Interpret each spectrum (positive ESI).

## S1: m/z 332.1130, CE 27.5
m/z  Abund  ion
72.082  13  C4H10N+
86.097  11  C5H12N+
167.086  15  C13H11+
195.081  35  C14H11O+
199.075  15  C13H11O2+
223.075  100  C15H11O2+
225.091  27  C15H13O2+
227.070  19  C14H11O3+
240.102  44  C15H14NO2+ (C2H4O4 lost)
251.070  69  C16H11O3+ (CH7NO3 lost)
268.097  82  C16H14NO3+ (CH2O2 + H2O lost)
269.080  14
286.107  28  C16H16NO4+ (CH2O2 lost)
288.180  13
297.076  21  C17H13O5+ (H2O + NH3 lost)
314.102  23  C17H16NO5+ (H2O lost)
315.086  16  C17H15O6+ (NH3 lost)
332.111  14  C17H18NO6+ (precursor)
C17H18NO6+; most likely C17H17NO6 as [M+H]+. No structure assigned. Confidence 0.97.
Ranked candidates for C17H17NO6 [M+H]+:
  NC(Cc1ccc(O)c(-c2cc(CC(=O)O)ccc2O)c1)C(=O)O (in silico) 0.19
  not listed 0.81

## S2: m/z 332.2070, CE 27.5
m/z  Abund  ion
55.055  6  C4H7+
79.055  6  C6H7+
81.034  8  C5H5O+
81.071  11  C6H9+
86.061  21  C4H8NO+
86.097  9  C5H12N+
87.045  22  C4H7O2+
98.061  9  C5H8NO+
98.985  8
104.071  17  C4H10NO2+
124.076  22  C7H10NO+
149.096  10  C10H13O+
193.123  7
210.149  6  C12H20NO2+
211.133  18  C12H19O3+
270.170  8  C14H24NO4+ (C2H6O2 lost)
288.180  6  C14H26NO5+ (C2H4O lost)
314.196  100  C16H28NO5+ (H2O lost)
C16H30NO6+; most likely C16H29NO6 as [M+H]+. No structure assigned. Confidence 0.78.

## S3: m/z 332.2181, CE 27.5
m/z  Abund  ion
72.082  53  C4H10N+
74.061  33  C3H8NO+
84.045  18  C4H6NO+
86.097  41  C5H12N+
98.985  23
101.071  26  C4H9N2O+
124.076  19  C7H10NO+
173.129  100  C8H17N2O2+
187.144  32  C9H19N2O2+
195.080  27
201.124  44  C9H17N2O3+
215.139  18  C10H19N2O3+
223.075  71
225.091  21
240.102  30
251.070  50
268.097  55
286.107  19
Composition C15H30N3O5+; not identified further. Confidence 0.98.
Ranked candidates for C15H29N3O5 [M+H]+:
  Thr-Val-Ile, CCC(C)C(NC(=O)C(NC(=O)C(N)C(C)O)C(C)C)C(=O)O 0.19
  Thr-Val-Leu, CC(C)CC(NC(=O)C(NC(=O)C(N)C(C)O)C(C)C)C(=O)O 0.11
  Ser-Ile-Ile, CCC(C)C(NC(=O)C(NC(=O)C(N)CO)C(C)CC)C(=O)O 0.07
  not listed 0.63

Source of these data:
Source given for the study: Calystegia hederacea
Acquired on: Q Exactive
Dataset: Reference metabolome of Calystegia hederacea, several tissues, redundant spectra removed
